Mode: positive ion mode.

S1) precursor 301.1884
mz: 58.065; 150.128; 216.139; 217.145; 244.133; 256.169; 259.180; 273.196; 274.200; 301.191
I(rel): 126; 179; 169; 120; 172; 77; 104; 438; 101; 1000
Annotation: Ion C18H25N2O2+, likely [M+H]+ of C18H24N2O2; structure open. Retention 711 s.
Peak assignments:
  m/z 301.191 C18H25N2O2+ precursor
  m/z 273.196 C17H25N2O+ loss of CO
  m/z 259.180 C16H23N2O+ loss of C2H2O
  m/z 256.169 C17H22NO+ loss of CH3NO
  m/z 244.133 C15H18NO2+ loss of C3H7N
  m/z 217.145 C14H19NO+•
  m/z 216.139 C14H18NO+ loss of C4H7NO
  m/z 150.128 C10H16N+
  m/z 58.065 C3H8N+

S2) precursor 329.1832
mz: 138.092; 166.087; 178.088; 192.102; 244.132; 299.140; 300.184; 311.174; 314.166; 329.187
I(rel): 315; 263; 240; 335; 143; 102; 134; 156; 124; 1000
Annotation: Composition C19H25N2O3+; not identified further. Retention 688 s.
Peak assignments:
  m/z 329.187 C19H25N2O3+ precursor
  m/z 300.184 C18H24N2O2+•
  m/z 299.140 C17H19N2O3+ loss of C2H6
  m/z 192.102 C11H14NO2+
  m/z 166.087 C9H12NO2+
  m/z 138.092 C8H12NO+

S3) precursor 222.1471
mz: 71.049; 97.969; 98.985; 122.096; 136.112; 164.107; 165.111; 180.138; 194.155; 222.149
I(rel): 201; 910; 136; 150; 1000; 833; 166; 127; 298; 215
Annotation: Composition C13H20NO2+; not identified further. Retention 607 s.
Peak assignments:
  m/z 222.149 C13H20NO2+ precursor
  m/z 194.155 C12H20NO+ loss of CO
  m/z 180.138 C11H18NO+ loss of C2H2O
  m/z 164.107 C10H14NO+ loss of C3H6O
  m/z 136.112 C9H14N+ loss of C4H6O2
  m/z 122.096 C8H12N+
  m/z 71.049 C4H7O+

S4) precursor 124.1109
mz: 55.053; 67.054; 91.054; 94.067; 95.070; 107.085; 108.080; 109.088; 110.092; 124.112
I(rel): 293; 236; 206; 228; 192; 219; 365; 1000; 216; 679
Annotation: Ion C8H14N+, likely [M+H]+ of C8H13N; structure open. Retention 574 s.
Peak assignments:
  m/z 124.112 C8H14N+ precursor
  m/z 108.080 C7H10N+ loss of CH4
  m/z 107.085 C8H11+ loss of NH3
  m/z 67.054 C5H7+ loss of C3H7N
  m/z 55.053 C4H7+ loss of C4H7N
Structure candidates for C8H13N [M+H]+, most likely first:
  2,4,6-trimethyl-3,4-dihydropyridine, CC1=CC(C)CC(C)=N1: 12%
  2,5,6-trimethyl-3,4-dihydropyridine, CC1=NC(C)=C(C)CC1: 12%
  2,2,3-trimethyl-5-methylidene-1H-pyrrole, C=C1C=C(C)C(C)(C)N1: 7%
  not listed: 69%

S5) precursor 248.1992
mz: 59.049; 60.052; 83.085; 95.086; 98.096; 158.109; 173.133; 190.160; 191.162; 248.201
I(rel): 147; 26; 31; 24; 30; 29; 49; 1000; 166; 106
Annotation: Composition C16H26NO+; not identified further. Retention 729 s.
Peak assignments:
  m/z 248.201 C16H26NO+ precursor
  m/z 190.160 C13H20N+ loss of C3H6O
  m/z 173.133 C13H17+ loss of C3H9NO
  m/z 59.049 C3H7O+

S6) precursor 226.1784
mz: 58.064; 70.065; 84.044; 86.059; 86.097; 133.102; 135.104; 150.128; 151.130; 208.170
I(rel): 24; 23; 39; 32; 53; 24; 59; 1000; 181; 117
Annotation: Ion C13H24NO2+, likely [M+H]+ of C13H23NO2; structure open. Retention 630 s.
Peak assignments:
  m/z 208.170 C13H22NO+ loss of H2O
  m/z 150.128 C10H16N+ loss of C3H8O2
  m/z 86.097 C5H12N+

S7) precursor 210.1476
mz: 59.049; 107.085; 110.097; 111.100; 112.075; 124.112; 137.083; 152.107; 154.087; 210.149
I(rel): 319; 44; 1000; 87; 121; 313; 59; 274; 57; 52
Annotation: Composition C12H20NO2+; not identified further. Retention 573 s.
Peak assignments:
  m/z 210.149 C12H20NO2+ precursor
  m/z 154.087 C8H12NO2+ loss of C4H8
  m/z 152.107 C9H14NO+ loss of C3H6O
  m/z 124.112 C8H14N+ loss of C4H6O2
  m/z 112.075 C6H10NO+ loss of C6H10O
  m/z 110.097 C7H12N+
  m/z 107.085 C8H11+
  m/z 59.049 C3H7O+

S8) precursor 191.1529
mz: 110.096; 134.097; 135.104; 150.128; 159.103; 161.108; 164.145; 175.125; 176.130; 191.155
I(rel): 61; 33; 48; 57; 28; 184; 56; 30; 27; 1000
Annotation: Composition C12H19N2+; not identified further. Retention 586 s.
Peak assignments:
  m/z 191.155 C12H19N2+ precursor
  m/z 176.130 C11H16N2+•
  m/z 161.108 C10H13N2+ loss of C2H6
  m/z 150.128 C10H16N+ loss of C2H3N
  m/z 135.104 C9H13N+•
  m/z 134.097 C9H12N+ loss of C3H7N
  m/z 110.096 C7H12N+ loss of C5H7N

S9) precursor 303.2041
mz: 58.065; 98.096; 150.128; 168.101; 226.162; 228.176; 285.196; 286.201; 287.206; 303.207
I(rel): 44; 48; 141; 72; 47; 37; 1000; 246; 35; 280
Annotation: Ion C18H27N2O2+, likely [M+H]+ of C18H26N2O2; structure open. Retention 647 s.
Peak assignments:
  m/z 303.207 C18H27N2O2+ precursor
  m/z 285.196 C18H25N2O+ loss of H2O
  m/z 168.101 C9H14NO2+
  m/z 150.128 C10H16N+
  m/z 98.096 C6H12N+
  m/z 58.065 C3H8N+

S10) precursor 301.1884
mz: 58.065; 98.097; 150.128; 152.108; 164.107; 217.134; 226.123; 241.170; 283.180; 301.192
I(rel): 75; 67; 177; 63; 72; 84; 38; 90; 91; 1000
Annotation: Tentative composition C18H25N2O2+. Retention 790 s.
Peak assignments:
  m/z 301.192 C18H25N2O2+ precursor
  m/z 283.180 C18H23N2O+ loss of H2O
  m/z 241.170 C16H21N2+ loss of C2H4O2
  m/z 226.123 C15H16NO+ loss of C3H9NO
  m/z 217.134 C13H17N2O+ loss of C5H8O
  m/z 164.107 C10H14NO+
  m/z 150.128 C10H16N+
  m/z 98.097 C6H12N+
  m/z 58.065 C3H8N+

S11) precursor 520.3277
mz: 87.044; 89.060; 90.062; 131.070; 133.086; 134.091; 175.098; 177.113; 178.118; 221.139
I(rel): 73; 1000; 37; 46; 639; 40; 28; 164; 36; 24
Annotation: undecaethylene glycol, C22H46O12, [M+NH4]+, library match (level 2). SMILES C(COCCOCCOCCOCCOCCO)OCCOCCOCCOCCOCCO. Belongs to Organooxygen compounds. Retention 694 s.
Peak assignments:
  m/z 221.139 C10H21O5+ (piece *CCOCCOCCOCCOCCO)
  m/z 177.113 C8H17O4+ (piece *CCOCCOCCOCCO)
  m/z 133.086 C6H13O3+ (piece *CCOCCOCCO)
  m/z 131.070 C6H11O3+
  m/z 89.060 C4H9O2+ (piece *CCOCCO)
  m/z 87.044 C4H7O2+

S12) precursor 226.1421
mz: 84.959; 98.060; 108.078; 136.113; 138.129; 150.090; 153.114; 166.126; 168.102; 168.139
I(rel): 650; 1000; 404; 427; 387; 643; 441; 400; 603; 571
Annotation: Composition C12H20NO3+; not identified further. Retention 594 s.
Peak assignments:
  m/z 168.139 C10H18NO+ loss of C2H2O2
  m/z 168.102 C9H14NO2+ loss of C3H6O
  m/z 138.129 C9H16N+ loss of C3H4O3
  m/z 98.060 C5H8NO+

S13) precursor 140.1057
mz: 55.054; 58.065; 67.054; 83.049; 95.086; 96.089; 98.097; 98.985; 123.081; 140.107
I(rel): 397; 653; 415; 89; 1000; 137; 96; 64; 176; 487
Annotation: Composition C8H14NO+; not identified further. Retention 762 s.
Peak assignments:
  m/z 140.107 C8H14NO+ precursor
  m/z 123.081 C8H11O+ loss of NH3
  m/z 98.097 C6H12N+ loss of C2H2O
  m/z 95.086 C7H11+ loss of CH3NO
  m/z 83.049 C5H7O+ loss of C3H7N
  m/z 67.054 C5H7+ loss of C3H7NO
  m/z 58.065 C3H8N+ loss of C5H6O
  m/z 55.054 C4H7+ loss of C4H7NO

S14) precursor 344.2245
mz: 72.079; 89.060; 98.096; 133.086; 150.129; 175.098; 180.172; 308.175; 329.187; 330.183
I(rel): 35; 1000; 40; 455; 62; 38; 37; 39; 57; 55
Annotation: [M+NH4]+ of C14H30O8: heptaethylene glycol, OCCOCCOCCOCCOCCOCCOCCO. Likely class: Organooxygen compounds. Retention 614 s.
Peak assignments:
  m/z 150.129 C10H16N+
  m/z 133.086 C6H13O3+ (piece *CCOCCOCCO)
  m/z 89.060 C4H9O2+ (piece *CCOCCO)
Structure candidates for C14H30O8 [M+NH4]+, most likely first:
  heptaethylene glycol, OCCOCCOCCOCCOCCOCCOCCO: 100%
  not listed: 0%

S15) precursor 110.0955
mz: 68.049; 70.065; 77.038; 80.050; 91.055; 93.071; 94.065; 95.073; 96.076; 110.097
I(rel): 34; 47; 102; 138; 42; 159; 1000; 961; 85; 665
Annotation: Composition C7H12N+; not identified further. Retention 574 s.
Peak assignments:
  m/z 110.097 C7H12N+ precursor
  m/z 94.065 C6H8N+ loss of CH4
  m/z 93.071 C7H9+ loss of NH3
  m/z 80.050 C5H6N+ loss of C2H6
  m/z 70.065 C4H8N+ loss of C3H4

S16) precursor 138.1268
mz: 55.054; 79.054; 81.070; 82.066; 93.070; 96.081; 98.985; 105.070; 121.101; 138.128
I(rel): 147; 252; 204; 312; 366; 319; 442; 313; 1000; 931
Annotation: Ion C9H16N+, likely [M+H]+ of C9H15N; structure open. Retention 691 s.
Peak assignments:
  m/z 138.128 C9H16N+ precursor
  m/z 121.101 C9H13+ loss of NH3
  m/z 96.081 C6H10N+ loss of C3H6
  m/z 93.070 C7H9+ loss of C2H7N
  m/z 82.066 C5H8N+ loss of C4H8
  m/z 81.070 C6H9+ loss of C3H7N
  m/z 79.054 C6H7+ loss of C3H9N
  m/z 55.054 C4H7+ loss of C5H9N

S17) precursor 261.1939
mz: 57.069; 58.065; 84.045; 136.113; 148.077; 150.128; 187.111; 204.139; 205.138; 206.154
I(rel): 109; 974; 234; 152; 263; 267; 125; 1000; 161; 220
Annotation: Tentative composition C16H25N2O+. Retention 701 s.
Peak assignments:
  m/z 206.154 C13H20NO+ loss of C3H5N
  m/z 204.139 C13H18NO+ loss of C3H7N
  m/z 187.111 C13H15O+ loss of C3H10N2
  m/z 150.128 C10H16N+
  m/z 148.077 C9H10NO+
  m/z 136.113 C9H14N+
  m/z 84.045 C4H6NO+
  m/z 58.065 C3H8N+
  m/z 57.069 C4H9+

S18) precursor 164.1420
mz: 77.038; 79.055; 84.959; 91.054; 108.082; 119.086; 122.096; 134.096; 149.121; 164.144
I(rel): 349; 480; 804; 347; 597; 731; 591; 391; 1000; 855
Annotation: Ion C11H18N+, likely [M+H]+ of C11H17N; structure open. Retention 655 s.
Peak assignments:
  m/z 164.144 C11H18N+ precursor
  m/z 149.121 C10H15N+•
  m/z 134.096 C9H12N+ loss of C2H6
  m/z 122.096 C8H12N+ loss of C3H6
  m/z 119.086 C9H11+ loss of C2H7N
  m/z 108.082 C7H10N+ loss of C4H8
  m/z 91.054 C7H7+ loss of C4H11N
  m/z 79.055 C6H7+ loss of C5H11N
  m/z 77.038 C6H5+ loss of C5H13N

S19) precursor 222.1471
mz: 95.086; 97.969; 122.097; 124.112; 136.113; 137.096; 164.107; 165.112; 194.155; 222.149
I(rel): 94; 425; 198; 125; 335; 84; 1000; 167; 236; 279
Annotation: Composition C13H20NO2+; not identified further. Retention 581 s.
Peak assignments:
  m/z 222.149 C13H20NO2+ precursor
  m/z 194.155 C12H20NO+ loss of CO
  m/z 164.107 C10H14NO+ loss of C3H6O
  m/z 137.096 C9H13O+ loss of C4H7NO
  m/z 136.113 C9H14N+ loss of C4H6O2
  m/z 124.112 C8H14N+ loss of C5H6O2
  m/z 122.097 C8H12N+
  m/z 95.086 C7H11+

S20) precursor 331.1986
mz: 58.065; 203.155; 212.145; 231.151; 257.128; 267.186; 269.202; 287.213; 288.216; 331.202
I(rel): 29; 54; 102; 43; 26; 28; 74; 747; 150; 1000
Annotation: Precursor ion composition C19H27N2O3+; no structure assigned. Retention 747 s.
Peak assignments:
  m/z 331.202 C19H27N2O3+ precursor
  m/z 287.213 C18H27N2O+ loss of CO2
  m/z 269.202 C18H25N2+ loss of CH2O3
  m/z 212.145 C15H18N+
  m/z 203.155 C13H19N2+

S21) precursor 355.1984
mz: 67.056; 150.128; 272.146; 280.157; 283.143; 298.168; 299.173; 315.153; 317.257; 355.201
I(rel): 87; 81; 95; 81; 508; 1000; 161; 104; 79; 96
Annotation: Composition C21H27N2O3+; not identified further. Retention 775 s.
Peak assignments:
  m/z 355.201 C21H27N2O3+ precursor
  m/z 298.168 C18H22N2O2+•
  m/z 283.143 C17H19N2O2+ loss of C4H8O
  m/z 150.128 C10H16N+

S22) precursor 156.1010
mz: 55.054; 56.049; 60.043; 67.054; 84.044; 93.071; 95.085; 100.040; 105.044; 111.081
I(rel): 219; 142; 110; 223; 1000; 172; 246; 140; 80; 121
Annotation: Composition C8H14NO2+; not identified further. Retention 755 s.
Peak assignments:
  m/z 111.081 C7H11O+ loss of CH3NO
  m/z 100.040 C4H6NO2+ loss of C4H8
  m/z 95.085 C7H11+ loss of CH3NO2
  m/z 84.044 C4H6NO+ loss of C4H8O
  m/z 67.054 C5H7+ loss of C3H7NO2
  m/z 60.043 C2H6NO+ loss of C6H8O
  m/z 56.049 C3H6N+
  m/z 55.054 C4H7+

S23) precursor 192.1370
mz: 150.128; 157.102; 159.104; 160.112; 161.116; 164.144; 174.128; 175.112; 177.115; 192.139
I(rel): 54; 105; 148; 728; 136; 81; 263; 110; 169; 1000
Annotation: Composition C12H18NO+; not identified further. Retention 604 s.
Peak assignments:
  m/z 192.139 C12H18NO+ precursor
  m/z 177.115 C11H15NO+•
  m/z 175.112 C12H15O+ loss of NH3
  m/z 174.128 C12H16N+ loss of H2O
  m/z 164.144 C11H18N+ loss of CO
  m/z 160.112 C11H14N+ loss of CH4O
  m/z 159.104 C11H13N+•
  m/z 157.102 C12H13+ loss of H2O + NH3
  m/z 150.128 C10H16N+ loss of C2H2O

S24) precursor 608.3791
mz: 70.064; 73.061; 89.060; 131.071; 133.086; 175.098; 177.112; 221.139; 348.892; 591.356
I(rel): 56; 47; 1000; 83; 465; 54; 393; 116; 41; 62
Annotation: [M+NH4]+ of C26H54O14: HO-PEG13-OH, OCCOCCOCCOCCOCCOCCOCCOCCOCCOCCOCCOCCOCCO. Likely class: Organooxygen compounds. Retention 724 s.
Peak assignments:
  m/z 591.356 C26H55O14+ loss of NH3
  m/z 221.139 C10H21O5+ (piece *CCOCCOCCOCCOCCO)
  m/z 177.112 C8H17O4+ (piece *CCOCCOCCOCCO)
  m/z 133.086 C6H13O3+ (piece *CCOCCOCCO)
  m/z 131.071 C6H11O3+
  m/z 89.060 C4H9O2+ (piece *CCOCCO)
Structure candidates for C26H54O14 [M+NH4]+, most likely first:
  HO-PEG13-OH, OCCOCCOCCOCCOCCOCCOCCOCCOCCOCCOCCOCCOCCO: 94%
  not listed: 6%

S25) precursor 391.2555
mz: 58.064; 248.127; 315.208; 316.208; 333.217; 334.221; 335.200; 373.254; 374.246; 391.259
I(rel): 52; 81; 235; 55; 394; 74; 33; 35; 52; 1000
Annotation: Composition C22H35N2O4+; not identified further. Retention 712 s.
Peak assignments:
  m/z 391.259 C22H35N2O4+ precursor
  m/z 333.217 C19H29N2O3+ loss of C3H6O
  m/z 315.208 C19H27N2O2+ loss of C3H8O2
  m/z 248.127 C14H18NO3+

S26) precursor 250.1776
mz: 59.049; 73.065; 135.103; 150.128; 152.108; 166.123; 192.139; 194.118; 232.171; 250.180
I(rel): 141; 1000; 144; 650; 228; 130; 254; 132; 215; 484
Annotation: Composition C15H24NO2+; not identified further. Retention 699 s.
Peak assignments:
  m/z 250.180 C15H24NO2+ precursor
  m/z 232.171 C15H22NO+ loss of H2O
  m/z 194.118 C11H16NO2+ loss of C4H8
  m/z 192.139 C12H18NO+ loss of C3H6O
  m/z 166.123 C10H16NO+ loss of C5H8O
  m/z 152.108 C9H14NO+ loss of C6H10O
  m/z 150.128 C10H16N+
  m/z 73.065 C4H9O+
  m/z 59.049 C3H7O+

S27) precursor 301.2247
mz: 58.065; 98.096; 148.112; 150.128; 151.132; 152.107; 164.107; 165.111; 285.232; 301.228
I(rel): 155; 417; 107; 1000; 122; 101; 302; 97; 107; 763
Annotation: Tentative composition C19H29N2O+. Retention 836 s.
Peak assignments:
  m/z 301.228 C19H29N2O+ precursor
  m/z 164.107 C10H14NO+
  m/z 152.107 C9H14NO+
  m/z 150.128 C10H16N+
  m/z 148.112 C10H14N+
  m/z 98.096 C6H12N+
  m/z 58.065 C3H8N+

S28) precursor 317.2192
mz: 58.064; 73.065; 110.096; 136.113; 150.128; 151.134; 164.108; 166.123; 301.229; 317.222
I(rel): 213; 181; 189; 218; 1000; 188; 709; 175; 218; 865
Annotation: Tentative composition C19H29N2O2+. Retention 818 s.
Peak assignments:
  m/z 317.222 C19H29N2O2+ precursor
  m/z 166.123 C10H16NO+
  m/z 164.108 C10H14NO+
  m/z 150.128 C10H16N+
  m/z 136.113 C9H14N+
  m/z 110.096 C7H12N+
  m/z 73.065 C4H9O+
  m/z 58.064 C3H8N+

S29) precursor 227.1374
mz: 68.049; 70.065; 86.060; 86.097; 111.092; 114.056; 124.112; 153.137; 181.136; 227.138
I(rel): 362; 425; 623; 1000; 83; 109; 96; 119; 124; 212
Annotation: C11H18N2O3, [M+H]+: cyclo(L-Leu-L-4-Hyp) or an isomer (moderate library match). C12CC(O)CN1C(=O)C(CC(C)C)NC2=O. Belongs to Organic acids and derivatives / Carboxylic acids and derivatives. Retention 643 s.
Peak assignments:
  m/z 227.138 C11H19N2O3+ precursor
  m/z 124.112 C8H14N+
  m/z 114.056 C5H8NO2+
  m/z 86.097 C5H12N+
  m/z 86.060 C4H8NO+
  m/z 70.065 C4H8N+
  m/z 68.049 C4H6N+

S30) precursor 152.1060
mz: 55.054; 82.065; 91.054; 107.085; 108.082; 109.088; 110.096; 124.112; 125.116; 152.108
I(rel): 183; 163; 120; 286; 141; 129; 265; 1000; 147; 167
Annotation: Composition C9H14NO+; not identified further. Retention 573 s.
Peak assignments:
  m/z 152.108 C9H14NO+ precursor
  m/z 124.112 C8H14N+ loss of CO
  m/z 110.096 C7H12N+ loss of C2H2O
  m/z 108.082 C7H10N+ loss of C2H4O
  m/z 107.085 C8H11+ loss of CH3NO
  m/z 91.054 C7H7+ loss of C2H7NO
  m/z 82.065 C5H8N+ loss of C4H6O
  m/z 55.054 C4H7+ loss of C5H7NO

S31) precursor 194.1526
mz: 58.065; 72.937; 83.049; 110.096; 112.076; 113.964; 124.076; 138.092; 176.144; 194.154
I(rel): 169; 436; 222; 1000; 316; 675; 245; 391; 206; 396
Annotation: Ion C12H20NO+, likely [M+H]+ of C12H19NO; structure open. Retention 632 s.
Peak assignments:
  m/z 194.154 C12H20NO+ precursor
  m/z 176.144 C12H18N+ loss of H2O
  m/z 138.092 C8H12NO+ loss of C4H8
  m/z 124.076 C7H10NO+ loss of C5H10
  m/z 112.076 C6H10NO+ loss of C6H10
  m/z 110.096 C7H12N+ loss of C5H8O
  m/z 83.049 C5H7O+
  m/z 58.065 C3H8N+

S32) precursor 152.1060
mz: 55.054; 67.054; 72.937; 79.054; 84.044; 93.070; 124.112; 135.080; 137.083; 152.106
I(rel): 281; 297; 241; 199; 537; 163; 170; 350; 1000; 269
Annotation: Composition C9H14NO+; not identified further. Retention 755 s.
Peak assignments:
  m/z 152.106 C9H14NO+ precursor
  m/z 137.083 C8H11NO+•
  m/z 135.080 C9H11O+ loss of NH3
  m/z 124.112 C8H14N+ loss of CO
  m/z 93.070 C7H9+ loss of C2H5NO
  m/z 84.044 C4H6NO+ loss of C5H8
  m/z 79.054 C6H7+ loss of C3H7NO
  m/z 67.054 C5H7+ loss of C4H7NO
  m/z 55.054 C4H7+ loss of C5H7NO

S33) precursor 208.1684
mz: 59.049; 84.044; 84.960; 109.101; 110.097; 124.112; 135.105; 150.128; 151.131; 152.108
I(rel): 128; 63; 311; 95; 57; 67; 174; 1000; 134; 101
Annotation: Composition C13H22NO+; not identified further. Retention 629 s.
Peak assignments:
  m/z 152.108 C9H14NO+ loss of C4H8
  m/z 150.128 C10H16N+ loss of C3H6O
  m/z 135.105 C9H13N+•
  m/z 124.112 C8H14N+ loss of C5H8O
  m/z 110.097 C7H12N+ loss of C6H10O
  m/z 109.101 C8H13+ loss of C5H9NO
  m/z 84.044 C4H6NO+
  m/z 59.049 C3H7O+

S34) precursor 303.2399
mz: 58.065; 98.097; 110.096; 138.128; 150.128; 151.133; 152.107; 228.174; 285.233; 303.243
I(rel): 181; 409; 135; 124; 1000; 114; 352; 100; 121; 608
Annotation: Ion C19H31N2O+, likely [M+H]+ of C19H30N2O; structure open. Retention 834 s.
Peak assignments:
  m/z 303.243 C19H31N2O+ precursor
  m/z 285.233 C19H29N2+ loss of H2O
  m/z 228.174 C16H22N+ loss of C3H9NO
  m/z 152.107 C9H14NO+
  m/z 150.128 C10H16N+
  m/z 138.128 C9H16N+
  m/z 110.096 C7H12N+
  m/z 98.097 C6H12N+
  m/z 58.065 C3H8N+

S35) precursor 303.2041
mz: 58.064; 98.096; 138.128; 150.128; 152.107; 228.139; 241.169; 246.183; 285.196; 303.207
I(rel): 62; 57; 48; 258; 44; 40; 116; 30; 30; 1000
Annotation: Tentative composition C18H27N2O2+. Retention 704 s.
Peak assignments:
  m/z 303.207 C18H27N2O2+ precursor
  m/z 285.196 C18H25N2O+ loss of H2O
  m/z 241.169 C16H21N2+ loss of C2H6O2
  m/z 228.139 C15H18NO+ loss of C3H9NO
  m/z 152.107 C9H14NO+
  m/z 150.128 C10H16N+
  m/z 138.128 C9H16N+
  m/z 98.096 C6H12N+
  m/z 58.064 C3H8N+

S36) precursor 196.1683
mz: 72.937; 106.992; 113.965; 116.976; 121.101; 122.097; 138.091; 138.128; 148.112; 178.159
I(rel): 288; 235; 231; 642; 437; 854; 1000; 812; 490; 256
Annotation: Composition C12H22NO+; not identified further. Retention 596 s.
Peak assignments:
  m/z 178.159 C12H20N+ loss of H2O
  m/z 148.112 C10H14N+ loss of C2H8O
  m/z 138.128 C9H16N+ loss of C3H6O
  m/z 138.091 C8H12NO+ loss of C4H10
  m/z 122.097 C8H12N+ loss of C4H10O
  m/z 121.101 C9H13+ loss of C3H9NO

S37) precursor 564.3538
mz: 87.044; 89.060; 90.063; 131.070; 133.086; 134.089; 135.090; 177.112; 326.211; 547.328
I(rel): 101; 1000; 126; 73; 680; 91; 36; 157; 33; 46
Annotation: Tentative: dodecaethylene glycol (C24H50O13, [M+NH4]+), OCCOCCOCCOCCOCCOCCOCCOCCOCCOCCOCCOCCO, or a close isomer. Class: Organic oxygen compounds > Organooxygen compounds. Retention 709 s.
Peak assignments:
  m/z 177.112 C8H17O4+
  m/z 133.086 C6H13O3+
  m/z 131.070 C6H11O3+
  m/z 89.060 C4H9O2+
  m/z 87.044 C4H7O2+

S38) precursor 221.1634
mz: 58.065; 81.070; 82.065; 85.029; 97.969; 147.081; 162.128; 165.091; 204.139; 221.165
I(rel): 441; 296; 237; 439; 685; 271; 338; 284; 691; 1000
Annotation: Ion C13H21N2O+, likely [M+H]+ of C13H20N2O; structure open. Retention 596 s.
Peak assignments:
  m/z 221.165 C13H21N2O+ precursor
  m/z 204.139 C13H18NO+ loss of NH3
  m/z 162.128 C11H16N+ loss of C2H5NO
  m/z 147.081 C10H11O+ loss of C3H10N2
  m/z 82.065 C5H8N+
  m/z 81.070 C6H9+
  m/z 58.065 C3H8N+

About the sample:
Source: Streptomyces sp.
Preparation in this study: Extracts of broth and mycelium from cultures in medium A and GYM, some with XAD resin; Agilent 6550 Q-TOF LC-MS; data converted to mzXML.
Material: mycelium
Strain: CBMAI 2043
Study: Endophytic Streptomyces sp. CBMAI 2043
